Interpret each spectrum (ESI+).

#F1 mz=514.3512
strong (>30%): 81.0701 [C6H9+] 93.0701 [C7H9+] 95.0855 [C7H11+] 107.0855 [C8H11+] 109.1014 [C8H13+] 119.0857 [C9H11+] 121.1011 133.1010 135.1166 [C10H15+] 147.1168 [C11H15+] 159.1172 [C12H15+] 161.1326 [C12H17+] 163.1478 [C12H19+] 173.1324 [C13H17+] 175.1480 [C13H19+] 185.1329 [C14H17+] 187.1485 [C14H19+] 189.1640 [C14H21+] 201.1633 [C15H21+] 289.1804 [C18H25O3+] 437.3062 [C29H41O3+ (C2H7NO2 lost)] 455.3148 [C29H43O4+ (C2H5NO lost)]
Result: The ion is C31H48NO5+. This ion alone may not settle the call. RT = 4.7 min

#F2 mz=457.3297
strong (>30%): 81.0700 [C6H9+] 95.0854 [C7H11+] 107.0854 [C8H11+] 109.1011 [C8H13+] 119.0854 [C9H11+] 121.1011 133.1011 135.1167 [C10H15+] 145.1010 [C11H13+] 147.1167 [C11H15+] 149.1324 [C11H17+] 159.1168 [C12H15+] 161.1325 [C12H17+] 163.1481 [C12H19+] 173.1324 [C13H17+] 175.1480 [C13H19+] 187.1480 [C14H19+] 189.1636 [C14H21+] 201.1636 [C15H21+] 203.1793 [C15H23+] 233.1536 [C15H21O2+] 291.1946
Result: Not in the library, but it fragments like Platanic acid (CC(=O)C1CCC2(C(=O)O)CCC3(C)C(CCC4C5(C)CCC(O)C(C)(C)C5CCC43C)C12) offset by -2.0157 = -H2. That gives C29H44O4 ([M+H]+). Most simply two fewer hydrogens (one more ring or double bond), position undetermined. The link is tentative. RT = 4.7 min

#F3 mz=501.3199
strong (>30%): 95.0855 [C7H11+] 107.0855 119.0854 [C9H11+] 121.1010 133.1011 145.1010 [C11H13+] 147.1167 [C11H15+] 159.1169 [C12H15+] 161.1325 [C12H17+] 171.1167 [C13H15+] 173.1325 [C13H17+] 175.1480 [C13H19+] 185.1324 [C14H17+] 187.1482 [C14H19+] 199.1479 [C15H19+] 203.1431 [C14H19O+] 221.1533 [C14H21O2+] 437.3049 455.3150 [C29H43O4+ (CH2O2 lost)] 465.3003 [C30H41O4+ (2 H2O lost)] 483.3112 501.3145
Result: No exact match. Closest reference: Arjungenin, CC1(C)CCC2(C(=O)O)CCC3(C)C(=CCC4C5(C)CC(O)C(O)C(C)(CO)C5CCC43C)C2C1O ([M+H-H2O]+ 487.3418), shifted by +13.9793 (+O -H2). Ion formula C30H45O6+. The scaffold is a hypothesis. RT = 4.8 min

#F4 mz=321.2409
strong (>30%): 71.0494 [C4H7O+] 81.0700 [C6H9+] 93.0699 [C7H9+] 95.0491 95.0855 [C7H11+] 107.0855 [C8H11+] 109.1011 [C8H13+] 119.0854 [C9H11+] 121.1011 133.1011 135.1167 [C10H15+] 153.1274 175.1481 [C13H19+] 193.1586 199.1479 303.2307 [C20H31O2+ (H2O lost)]
medium (5-30%): 105.0698 [C8H9+] 123.1168 [C9H15+] 127.1116 147.1168 [C11H15+] 189.1637 [C14H21+] 304.2342
Result: Level 3: related to the [M+H-H2O]+ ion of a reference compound, CC(C=O)=CCCC(C)C1CCC(C)C12CC=C(C)C(O)C2, with +H2O2 (+34.0055 Da). That gives C20H33O3+. The scaffold is a hypothesis. RT = 4.8 min

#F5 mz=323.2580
strong (>30%): 62.0604 69.0701 [C5H9+] 81.0700 [C6H9+] 83.0855 [C6H11+] 93.0699 [C7H9+] 95.0855 [C7H11+] 107.0854 [C8H11+] 109.1012 [C8H13+] 121.1011 123.1167 [C9H15+] 133.1012 137.0960 [C9H13O+] 147.1169 [C11H15+] 149.1324 [C11H17+] 165.0909 [C10H13O2+] 305.2469 [C20H33O2+ (H2O lost)] 323.2577 [precursor]
medium (5-30%): 95.0490 [C6H7O+] 161.0958 [C11H13O+] 166.0944 193.1218 [C12H17O2+] 263.1481
Result: The ion is C20H35O3+. RT = 4.8 min

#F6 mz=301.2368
strong (>30%): 81.0700 [C6H9+] 95.0855 [C7H11+] 109.1011 [C8H13+] 233.1899 [C16H25O+ (CH8O3 lost)] 251.2002 [C16H27O2+ (CH6O2 lost)]
medium (5-30%): 55.0547 [C4H7+] 67.0546 [C5H7+] 69.0702 [C5H9+] 83.0856 [C6H11+] 93.0698 [C7H9+] 97.1012 [C7H13+] 107.0855 [C8H11+] 121.1011 123.1167 [C9H15+] 125.0960 [C8H13O+] 133.1011 135.1167 [C10H15+] 149.1325 [C11H17+] 159.1168 [C12H15+] 215.1795 [C16H23+ (CH10O4 lost)] 252.2037 269.2106 [C16H29O3+ (CH4O lost)]
Result: Ion C17H33O4+, likely [M+H]+ of C17H32O4; structure open. Class: Fatty Acyls. RT = 4.8 min.
Ranked candidates for C17H32O4 [M+H]+: methyl 16-hydroxy-9-oxohexadecanoate, COC(=O)CCCCCCCC(=O)CCCCCCCO, p=0.49; methyl 16-hydroxy-8-oxohexadecanoate, COC(=O)CCCCCCC(=O)CCCCCCCCO, p=0.05; not listed, p=0.46

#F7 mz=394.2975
strong (>30%): 85.0285 [C4H5O2+] 394.2968 [precursor]
medium (5-30%): 60.0812 [C3H10N+] 67.0546 [C5H7+] 69.0702 [C5H9+] 79.0543 [C6H7+] 81.0700 [C6H9+] 93.0698 [C7H9+] 95.0855 [C7H11+] 105.0698 [C8H9+] 107.0491 [C7H7O+] 107.0855 [C8H11+] 109.1011 [C8H13+] 119.0852 [C9H11+] 121.1010 131.0853 [C10H11+] 133.1011 135.1167 [C10H15+] 145.1009 [C11H13+] 149.1328 [C11H17+] 159.1167 [C12H15+] 161.1325 [C12H17+]
Result: The ion is C23H40NO4+. Class: Fatty Acyls. RT = 4.9 min

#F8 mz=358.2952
strong (>30%): 85.0285 [C4H5O2+] 358.2940 [precursor]
medium (5-30%): 60.0812 [C3H10N+] 67.0546 [C5H7+] 69.0702 [C5H9+] 81.0700 [C6H9+] 83.0857 [C6H11+] 93.0699 [C7H9+] 95.0855 [C7H11+] 107.0855 [C8H11+] 109.1012 [C8H13+] 119.0855 [C9H11+] 121.1010 133.1010 135.1166 [C10H15+] 147.1168 [C11H15+] 149.0962 [C10H13O+] 149.1324 [C11H17+] 161.1325 [C12H17+] 175.1116 [C12H15O+] 275.1997 293.2103
Result: [M+H]+ of CAR 13:0, C20H39NO4 (rule-based lipid annotation). RT = 4.9 min

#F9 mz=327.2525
strong (>30%): 67.0546 [C5H7+] 71.0858 [C5H11+] 74.0603 81.0700 [C6H9+] 95.0855 [C7H11+] 99.0804 [C6H11O+] 109.1012 [C8H13+] 141.1273 [C9H17O+] 277.2156 [C18H29O2+ (CH6O2 lost)] 295.2260 [C18H31O3+ (CH4O lost)]
medium (5-30%): 69.0702 [C5H9+] 83.0857 [C6H11+] 93.0698 [C7H9+] 97.1011 [C7H13+] 107.0854 [C8H11+] 119.0856 [C9H11+] 121.1009 133.1011 135.1167 [C10H15+] 161.1326 [C12H17+] 169.1221 [C10H17O2+] 296.2297
Result: Ion C19H35O4+, likely [M+H]+ of C19H34O4; structure open. Class: Fatty Acyls. RT = 4.9 min.
Ranked candidates for C19H34O4 [M+H]+: CCCCCC(=O)CCCC(=O)CCCCCCCC(=O)OC (in silico), p=0.12; not listed, p=0.88

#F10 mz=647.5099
strong (>30%): 81.0700 [C6H9+] 95.0855 [C7H11+] 279.2313 [C18H31O2+] 297.2416 [C18H33O3+]
medium (5-30%): 67.0546 [C5H7+] 69.0702 [C5H9+] 83.0855 [C6H11+] 97.1012 [C7H13+] 107.0855 [C8H11+] 109.1012 [C8H13+] 121.1011 123.1168 [C9H15+] 133.1011 135.1167 [C10H15+] 137.1324 [C10H17+] 147.1168 [C11H15+] 161.1325 [C12H17+] 243.2105 [C18H27+] 261.2209 [C18H29O+] 280.2346 298.2450 335.2188
Result: The ion is C36H71O9+. This ion alone may not settle the call. RT = 4.9 min

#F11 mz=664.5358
strong (>30%): 81.0700 [C6H9+] 95.0856 [C7H11+] 109.1012 [C8H13+] 279.2316 [C18H31O2+] 297.2419 [C18H33O3+]
medium (5-30%): 67.0545 [C5H7+] 69.0702 [C5H9+] 98.9842 107.0854 [C8H11+] 121.1012 123.1168 [C9H15+] 133.1010 135.1173 [C10H15+] 137.1325 [C10H17+] 147.1167 [C11H15+] 155.0102 180.1022 [C10H14NO2+] 243.2116 [C18H27+] 261.2210 [C18H29O+] 280.2349 299.1394 339.2906 [C21H39O3+]
Result: Ion C36H74NO9+, likely [M+NH4]+ of C36H70O9; structure open. Class: Fatty Acyls. RT = 4.9 min

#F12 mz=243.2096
strong (>30%): 243.2106 [precursor]
medium (5-30%): 81.0700 [C6H9+] 93.0698 [C7H9+] 95.0855 [C7H11+] 105.0699 [C8H9+] 107.0855 [C8H11+] 109.1012 [C8H13+] 121.1011 133.1010 135.1167 [C10H15+] 147.1168 [C11H15+ (C7H12 lost)] 149.1324 [C11H17+ (C7H10 lost)] 161.1325 [C12H17+ (C6H10 lost)] 173.1326 [C13H17+ (C5H10 lost)] 187.1481 [C14H19+ (C4H8 lost)] 201.1635 [C15H21+ (C3H6 lost)] 225.1642
weak (<5%): 119.0855 [C9H11+] 131.0855 [C10H11+] 145.1012 [C11H13+ (C7H14 lost)] 159.1170 [C12H15+ (C6H12 lost)] 215.1798 [C16H23+ (C2H4 lost)]
Result: The ion is C18H27+. RT = 5.0 min

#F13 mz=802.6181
strong (>30%): 357.2787 [C24H37O2+]
medium (5-30%): 215.1794 [C16H23+] 339.2681 [C24H35O+] 355.2631 [C24H35O2+] 356.2662 358.2819 375.2885 [C24H39O3+] 410.3248 [C24H44NO4+] 413.2659 [C26H37O4+]
weak (<5%): 135.1167 [C10H15+] 195.1378 [C12H19O2+]
Result: The ion is C48H84NO8+. This ion alone may not settle the call. RT = 5.0 min

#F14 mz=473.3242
strong (>30%): 81.0700 [C6H9+] 95.0855 [C7H11+] 107.0855 [C8H11+] 109.1013 [C8H13+] 119.0855 [C9H11+] 121.1012 133.1013 135.1167 [C10H15+] 145.1013 [C11H13+] 147.1169 [C11H15+] 149.0961 [C10H13O+] 149.1324 [C11H17+] 159.1170 [C12H15+] 161.1328 [C12H17+] 173.1323 [C13H17+] 175.1482 [C13H19+] 177.1636 [C13H21+] 187.1481 [C14H19+] 189.1637 [C14H21+] 473.3247 [precursor]
medium (5-30%): 93.0698 [C7H9+] 409.3098 [C26H42NaO2+ (CH2O2 + H2O lost)]
Result: The ion is C27H46NaO5+. Class: Steroids and steroid derivatives. This ion alone may not settle the call. RT = 5.0 min

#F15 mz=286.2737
strong (>30%): 95.0854 [C7H11+] 256.2637 [C16H34NO+ (CH2O lost)] 268.2266 268.2629 [C17H34NO+ (H2O lost)] 286.2735 [precursor]
medium (5-30%): 57.0704 [C4H9+] 60.0448 [C2H6NO+] 62.0605 [C2H8NO+] 67.0546 [C5H7+] 69.0702 [C5H9+] 71.0859 [C5H11+] 81.0701 [C6H9+] 83.0857 [C6H11+] 85.1012 [C6H13+] 86.0601 [C4H8NO+] 97.1012 [C7H13+] 107.0858 [C8H11+] 109.1011 [C8H13+] 121.1011 135.1167 [C10H15+] 240.2691 [C16H34N+ (CH2O2 lost)] 269.2295
Result: Fragments are those of a N-acylethanolamine. Mass fits NAE 15:0, C17H35NO2, as [M+H]+. Branching and the place of the chain on the backbone are not determined. RT = 5.0 min

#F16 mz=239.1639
strong (>30%): 69.0702 [C5H9+] 109.1011 [C8H13+] 153.0910 [C9H13O2+ (C5H10O lost)] 221.1536 [C14H21O2+ (H2O lost)]
medium (5-30%): 67.0546 [C5H7+] 81.0700 [C6H9+] 83.0128 83.0856 [C6H11+] 95.0855 [C7H11+] 110.1045 119.0856 123.1167 [C9H15+] 125.0962 [C8H13O+] 137.0961 [C9H13O+] 139.0752 [C8H11O2+] 147.1166 165.0910 [C10H13O2+ (C4H10O lost)] 175.1480 203.1432 [C14H19O+ (2 H2O lost)] 222.1569 239.1631 [precursor]
weak (<5%): 193.1588 [C13H21O+ (CH2O2 lost)]
Result: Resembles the [M+H]+ spectrum of 6-[(2Z)-pent-2-en-1-yl]oxan-2-one (CCC=CCC1CCCC(=O)O1, m/z 169.1223); the precursor differs by +C4H6O. Formula C14H22O3, [M+H]+. The formula is firmer than the structure. RT = 5.1 min

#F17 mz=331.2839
strong (>30%): 55.0547 [C4H7+] 67.0546 [C5H7+] 69.0702 [C5H9+] 81.0700 [C6H9+] 83.0856 [C6H11+] 95.0855 [C7H11+] 97.1011 [C7H13+] 109.1011 [C8H13+] 111.1168 [C8H15+] 121.1011 135.1167 [C10H15+] 149.1325 [C11H17+] 245.2261 [C18H29+ (CH10O4 lost)] 263.2365 [C18H31O+ (CH8O3 lost)]
medium (5-30%): 57.0704 [C4H9+] 93.0699 [C7H9+] 107.0855 [C8H11+] 123.1167 [C9H15+] 133.1011 147.1168 [C11H15+] 163.1481 [C12H19+] 281.2469 [C18H33O2+ (CH6O2 lost)]
Result: The ion is C19H39O4+. Class: Fatty Acyls. RT = 5.1 min

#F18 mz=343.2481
strong (>30%): 81.0700 [C6H9+] 95.0855 [C7H11+] 109.1012 [C8H13+] 121.1011 275.2001 [C18H27O2+ (CH8O3 lost)] 293.2105 [C18H29O3+ (CH6O2 lost)]
medium (5-30%): 62.0605 67.0546 [C5H7+] 69.0702 [C5H9+] 83.0856 [C6H11+] 93.0699 [C7H9+] 97.1011 [C7H13+] 107.0854 [C8H11+] 119.0855 [C9H11+] 123.1168 [C9H15+] 125.0961 [C8H13O+] 133.1010 135.1167 [C10H15+] 139.1116 [C9H15O+] 147.1166 [C11H15+] 153.0910 [C9H13O2+] 294.2134
Result: Ion C19H35O5+, likely [M+H]+ of C19H34O5; structure open. RT = 5.1 min.
Ranked candidates for C19H34O5 [M+H]+: 13-Hydroxy-9-methoxy-10-oxo-11-octadecenoic acid, CCCCCC(O)C=CC(=O)C(CCCCCCCC(=O)O)OC, p=0.09; not listed, p=0.91

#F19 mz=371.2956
strong (>30%): 81.0700 [C6H9+] 85.0285 [C4H5O2+] 93.0700 [C7H9+] 95.0856 [C7H11+] 107.0855 [C8H11+] 109.1011 [C8H13+] 119.0856 [C9H11+] 121.1012 133.1011 135.1167 [C10H15+] 147.1168 [C11H15+] 149.1327 [C11H17+] 161.1325 [C12H17+] 175.1479 [C13H19+] 235.1693 [C15H23O2+] 371.2945 [precursor]
medium (5-30%): 67.0546 [C5H7+] 105.0699 [C8H9+] 115.0752 [C6H11O2+] 149.0964 [C10H13O+] 159.1168 [C12H15+] 215.1797 [C16H23+]
Result: The ion is C25H39O2+. Class: Steroids and steroid derivatives. RT = 5.1 min

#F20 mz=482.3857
strong (>30%): 311.2576 [C19H35O3+] 411.3254 [C28H43O2+ (H9NO3 lost)] 412.3288 429.3363 [C28H45O3+ (2 H2O + NH3 lost)]
medium (5-30%): 69.0702 [C5H9+] 70.0654 81.0700 [C6H9+] 95.0855 [C7H11+] 107.0854 [C8H11+] 109.1012 [C8H13+] 119.0856 [C9H11+] 121.1011 133.1010 135.1169 [C10H15+] 145.1011 [C11H13+] 147.1167 [C11H15+] 149.0962 [C10H13O+] 159.1168 [C12H15+] 161.1326 [C12H17+] 213.1637 [C16H21+] 430.3395 463.2817
Result: Ion C28H52NO5+, likely [M+NH4]+ of C28H48O5; structure open. Class: Steroids and steroid derivatives. RT = 5.1 min.
Ranked candidates for C28H48O5 [M+NH4]+: CC(CCC(C)C1CCC2C3C(O)CC4CC(O)CCC4(C)C3CC(O)C12C)C(C)C(=O)O, p=0.05; CCC1C(O)C2C3CCC(C(C)CC(C)C(=O)O)C3(C)C(O)CC2C2(C)CCC(O)CC12C, p=0.04; CCC1C2CC(O)CCC2(C)C2CC(O)C3(C)C(C(C)CC(C)C(=O)O)CCC3C2C1(C)O, p=0.03; not listed, p=0.88

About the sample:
Organism: Mus musculus
Instrument: Q Exactive
Study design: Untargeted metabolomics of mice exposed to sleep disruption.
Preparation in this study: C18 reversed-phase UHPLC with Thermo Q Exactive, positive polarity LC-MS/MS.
Treatment: sleep disruption (group not specified)
Strain: C57BL/6N
Method: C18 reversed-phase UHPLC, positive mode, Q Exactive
Study: ONR MouseStudy
Repository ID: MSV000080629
